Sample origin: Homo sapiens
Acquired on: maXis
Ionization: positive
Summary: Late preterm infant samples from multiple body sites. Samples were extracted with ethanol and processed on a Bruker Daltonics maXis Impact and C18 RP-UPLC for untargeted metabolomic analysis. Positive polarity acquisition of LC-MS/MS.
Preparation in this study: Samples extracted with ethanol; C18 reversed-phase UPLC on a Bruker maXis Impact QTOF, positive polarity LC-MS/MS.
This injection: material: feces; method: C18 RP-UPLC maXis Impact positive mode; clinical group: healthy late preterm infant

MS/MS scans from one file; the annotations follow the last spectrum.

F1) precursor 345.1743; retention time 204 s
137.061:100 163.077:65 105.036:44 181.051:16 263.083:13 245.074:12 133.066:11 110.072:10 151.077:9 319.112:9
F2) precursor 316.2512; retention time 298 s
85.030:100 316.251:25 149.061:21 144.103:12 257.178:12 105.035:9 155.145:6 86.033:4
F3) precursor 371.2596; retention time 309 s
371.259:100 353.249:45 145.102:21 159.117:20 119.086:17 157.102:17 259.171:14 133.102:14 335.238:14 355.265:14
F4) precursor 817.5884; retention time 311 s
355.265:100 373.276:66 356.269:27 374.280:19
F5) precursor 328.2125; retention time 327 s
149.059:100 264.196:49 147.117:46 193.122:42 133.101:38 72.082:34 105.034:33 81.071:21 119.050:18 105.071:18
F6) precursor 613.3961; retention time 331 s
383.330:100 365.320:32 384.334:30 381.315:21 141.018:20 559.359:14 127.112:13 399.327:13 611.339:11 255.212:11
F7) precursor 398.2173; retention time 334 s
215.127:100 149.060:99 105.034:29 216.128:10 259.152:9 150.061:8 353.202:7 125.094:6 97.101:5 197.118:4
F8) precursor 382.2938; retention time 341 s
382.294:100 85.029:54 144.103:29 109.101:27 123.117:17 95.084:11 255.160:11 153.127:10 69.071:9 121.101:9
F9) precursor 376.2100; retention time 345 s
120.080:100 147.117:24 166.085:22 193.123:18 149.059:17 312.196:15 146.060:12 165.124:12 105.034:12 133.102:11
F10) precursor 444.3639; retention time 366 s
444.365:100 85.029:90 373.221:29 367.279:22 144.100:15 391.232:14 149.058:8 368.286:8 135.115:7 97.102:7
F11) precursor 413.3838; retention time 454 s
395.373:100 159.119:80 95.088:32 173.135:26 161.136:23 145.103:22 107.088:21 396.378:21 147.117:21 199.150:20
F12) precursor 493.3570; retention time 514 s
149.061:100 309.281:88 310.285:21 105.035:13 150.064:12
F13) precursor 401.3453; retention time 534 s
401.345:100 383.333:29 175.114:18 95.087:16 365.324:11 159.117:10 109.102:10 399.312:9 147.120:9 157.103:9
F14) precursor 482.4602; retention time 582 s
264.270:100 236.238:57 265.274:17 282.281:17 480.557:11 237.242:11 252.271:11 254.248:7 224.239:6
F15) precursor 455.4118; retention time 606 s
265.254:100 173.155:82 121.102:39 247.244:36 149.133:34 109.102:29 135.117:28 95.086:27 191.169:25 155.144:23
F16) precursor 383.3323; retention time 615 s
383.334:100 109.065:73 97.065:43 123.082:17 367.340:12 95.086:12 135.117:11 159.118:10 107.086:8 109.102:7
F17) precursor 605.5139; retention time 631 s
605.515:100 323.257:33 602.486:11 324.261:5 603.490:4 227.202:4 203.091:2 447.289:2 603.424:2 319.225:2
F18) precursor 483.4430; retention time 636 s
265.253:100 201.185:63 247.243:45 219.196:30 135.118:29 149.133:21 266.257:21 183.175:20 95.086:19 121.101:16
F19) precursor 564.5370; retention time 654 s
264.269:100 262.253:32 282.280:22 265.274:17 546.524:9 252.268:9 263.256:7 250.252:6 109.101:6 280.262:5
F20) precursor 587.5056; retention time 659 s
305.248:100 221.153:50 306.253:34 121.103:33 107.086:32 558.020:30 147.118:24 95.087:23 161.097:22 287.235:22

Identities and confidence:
F1 (345.1743): The ion is C20H25O5+.
Possible structures (probability): COc1cc(CCC(O)CC(=O)CCc2ccc(O)cc2)ccc1O as [M+H]+: 0.06 | Secoisolariciresinol, COc1cc(CC(CO)C(CO)Cc2ccc(O)c(OC)c2)ccc1O as [M+H-H2O]+: 0.04 | other: 0.90
Annotated peaks: 105.036 = C7H5O+ | 133.066 = C9H9O+ | 137.061 = C8H9O2+ | 151.077 = C9H11O2+ loss of C11H14O3 | 163.077 = C10H11O2+ loss of C10H14O3 | 181.051 = C9H9O4+ loss of C11H16O
F2 (316.2512): The ion is C17H34NO4+. Class: Fatty Acyls.
Annotated peaks: 85.030 = C4H5O2+ | 105.035 = C7H5O+ | 144.103 = C7H14NO2+ loss of C10H20O2 | 149.061 = C9H9O2+ loss of C8H25NO2 | 155.145 = C10H19O+ loss of C7H15NO3 | 257.178 = C14H25O4+ loss of C3H9N | 316.251 = C17H34NO4+ (precursor)
F3 (371.2596): The ion is C24H35O3+. Class: Steroids and steroid derivatives.
Possible structures for C24H38O5 [M+H-2H2O]+ (probability): CC(CCC(=O)O)C1CCC2C3C(O)CC4CC(O)CCC4(C)C3C=C(O)C12C: 0.18 | other: 0.82
Annotated peaks: 119.086 = C9H11+ | 133.102 = C10H13+ | 145.102 = C11H13+ | 157.102 = C12H13+ | 159.117 = C12H15+ | 259.171 = C17H23O2+ loss of C7H12O | 335.238 = C24H31O+ loss of 2 H2O | 353.249 = C24H33O2+ loss of H2O | 371.259 = C24H35O3+ (precursor)
F4 (817.5884): The ion is C48H81O10+. Class: Steroids and steroid derivatives.
Possible structures for C24H40O5 [2M+H]+ (probability): cholic acid, CC(CCC(=O)O)C1CCC2C3C(O)CC4CC(O)CCC4(C)C3CC(O)C12C: 0.30 | other: 0.70
Annotated peaks: 355.265 = C24H35O2+ | 373.276 = C24H37O3+
F5 (328.2125): The ion is C17H30NO5+.
Annotated peaks: 72.082 = C4H10N+ | 81.071 = C6H9+ | 105.034 = C7H5O+ | 105.071 = C8H9+ | 119.050 = C8H7O+ | 133.101 = C10H13+ loss of C7H17NO5 | 147.117 = C11H15+ loss of C6H15NO5 | 149.059 = C9H9O2+ loss of C8H21NO3 | 193.122 = C12H17O2+ loss of C5H13NO3 | 264.196 = C16H26NO2+ loss of CH2O2 + H2O
F6 (613.3961): C33H57O10+; most likely C33H56O10 as [M+H]+. No structure assigned. Class: Steroids and steroid derivatives.
Annotated peaks: 127.112 = C8H15O+ | 141.018 = C6H5O4+ | 255.212 = C19H27+ | 383.330 = C27H43O+ | 399.327 = C27H43O2+ | 559.359 = C33H51O7+ loss of 3 H2O
F7 (398.2173): C20H32NO7+; most likely C20H28O7 as [M+NH4]+. No structure assigned. Class: Benzene and substituted derivatives.
Possible structures for C20H28O7 [M+NH4]+ (probability): O=C(O)CCCCCCCC(=O)OCCOCCOC(=O)c1ccccc1 (in silico): 0.14 | other: 0.86
Annotated peaks: 97.101 = C7H13+ | 105.034 = C7H5O+ | 149.060 = C9H9O2+ | 197.118 = C11H17O3+ | 215.127 = C11H19O4+ loss of C9H13NO3 | 259.152 = C13H23O5+ loss of C7H9NO2
F8 (382.2938): The ion is C22H40NO4+.
Annotated peaks: 69.071 = C5H9+ | 85.029 = C4H5O2+ | 95.084 = C7H11+ | 109.101 = C8H13+ | 121.101 = C9H13+ | 123.117 = C9H15+ | 144.103 = C7H14NO2+ | 153.127 = C10H17O+ | 255.160 = C14H23O4+ loss of C8H17N | 382.294 = C22H40NO4+ (precursor)
F9 (376.2100): C21H30NO5+; most likely C21H29NO5 as [M+H]+. No structure assigned. Class: Carboxylic acids and derivatives.
Annotated peaks: 105.034 = C7H5O+ | 120.080 = C8H10N+ | 133.102 = C10H13+ | 146.060 = C9H8NO+ | 147.117 = C11H15+ | 149.059 = C9H9O2+ | 166.085 = C9H12NO2+ | 193.123 = C12H17O2+ loss of C9H13NO3 | 312.196 = C20H26NO2+ loss of CH2O2 + H2O
F10 (444.3639): The ion is C25H50NO5+.
Annotated peaks: 85.029 = C4H5O2+ | 97.102 = C7H13+ | 444.365 = C25H50NO5+ (precursor)
F11 (413.3838): The ion is C29H49O+. Class: Steroids and steroid derivatives.
Annotated peaks: 145.103 = C11H13+ | 147.117 = C11H15+ | 159.119 = C12H15+ | 173.135 = C13H17+ | 199.150 = C15H19+ | 395.373 = C29H47+ loss of H2O
F12 (493.3570): C29H49O6+; most likely C29H48O6 as [M+H]+. No structure assigned.
Possible structures for C29H48O6 [M+H]+ (probability): CCCCCCC(O)CCCCCCCCCCC(=O)OCCOCCOC(=O)c1ccccc1 (in silico): 0.20 | other: 0.80
Annotated peaks: 105.035 = C7H5O+ | 149.061 = C9H9O2+ | 309.281 = C20H37O2+ loss of C9H12O4
F13 (401.3453): The ion is C27H45O2+. Class: Steroids and steroid derivatives.
Annotated peaks: 95.087 = C7H11+ | 109.102 = C8H13+ | 157.103 = C12H13+ | 159.117 = C12H15+ | 175.114 = C12H15O+ | 365.324 = C27H41+ loss of 2 H2O | 383.333 = C27H43O+ loss of H2O | 401.345 = C27H45O2+ (precursor)
F14 (482.4602): C30H60NO3+; most likely C30H59NO3 as [M+H]+. No structure assigned. Class: Sphingolipids.
Annotated peaks: 224.239 = C15H30N+ | 236.238 = C16H30N+ | 252.271 = C17H34N+ | 254.248 = C16H32NO+ | 264.270 = C18H34N+ | 282.281 = C18H36NO+
F15 (455.4118): C28H55O4+; most likely C28H54O4 as [M+H]+. No structure assigned. Class: Fatty Acyls.
Annotated peaks: 95.086 = C7H11+ | 109.102 = C8H13+ | 121.102 = C9H13+ | 135.117 = C10H15+ | 149.133 = C11H17+ | 155.144 = C10H19O+ | 173.155 = C10H21O2+ | 247.244 = C18H31+ | 265.254 = C18H33O+ loss of C10H22O3
F16 (383.3323): The ion is C27H43O+. Class: Steroids and steroid derivatives.
Possible structures for C27H42O [M+H]+ (probability): CC(C)=CCCC(C)C1CCC2C3CC=C4CC(=O)CCC4(C)C3CCC12C: 0.30 | CCC(C)C=CC(C)C1CCC2C3CCC4=CC(=O)CCC4(C)C3CCC12C: 0.06 | other: 0.64
Annotated peaks: 95.086 = C7H11+ | 97.065 = C6H9O+ | 107.086 = C8H11+ | 109.065 = C7H9O+ | 109.102 = C8H13+ | 123.082 = C8H11O+ | 135.117 = C10H15+ | 159.118 = C12H15+ | 383.334 = C27H43O+ (precursor)
F17 (605.5139): C36H70NaO5+; most likely C36H70O5 as [M+Na]+. No structure assigned. Class: Fatty Acyls. This ion alone may not settle the call.
Annotated peaks: 227.202 = C14H27O2+ | 605.515 = C36H70NaO5+ (precursor)
F18 (483.4430): C30H59O4+; most likely C30H58O4 as [M+H]+. No structure assigned.
Possible structures for C30H58O4 [M+H]+ (probability): 10-dodecanoyloxyoctadecanoic acid, CCCCCCCCCCCC(=O)OC(CCCCCCCC)CCCCCCCCC(=O)O: 0.16 | 12-dodecanoyloxyoctadecanoic acid, CCCCCCCCCCCC(=O)OC(CCCCCC)CCCCCCCCCCC(=O)O: 0.08 | 11-dodecanoyloxyoctadecanoic acid, CCCCCCCCCCCC(=O)OC(CCCCCCC)CCCCCCCCCC(=O)O: 0.04 | FAHFA 30:0, CCCCCCCCCCCC(=O)OC(CCCCCCCCC)CCCCCCCC(=O)O: 0.04 | 13-dodecanoyloxyoctadecanoic acid, CCCCCCCCCCCC(=O)OC(CCCCC)CCCCCCCCCCCC(=O)O: 0.03 | other: 0.65
Annotated peaks: 95.086 = C7H11+ | 121.101 = C9H13+ | 135.118 = C10H15+ | 149.133 = C11H17+ | 183.175 = C12H23O+ | 201.185 = C12H25O2+ | 219.196 = C12H27O3+ | 247.243 = C18H31+ | 265.253 = C18H33O+
F19 (564.5370): C36H70NO3+; most likely C36H69NO3 as [M+H]+. No structure assigned. Class: Sphingolipids.
Annotated peaks: 109.101 = C8H13+ | 250.252 = C17H32N+ | 252.268 = C17H34N+ | 262.253 = C18H32N+ | 264.269 = C18H34N+ | 280.262 = C18H34NO+ | 282.280 = C18H36NO+ | 546.524 = C36H68NO2+ loss of H2O
F20 (587.5056): The ion is C38H67O4+.
Annotated peaks: 95.087 = C7H11+ | 107.086 = C8H11+ | 121.103 = C9H13+ | 147.118 = C11H15+ | 161.097 = C11H13O+ | 221.153 = C14H21O2+ | 287.235 = C20H31O+ | 305.248 = C20H33O2+
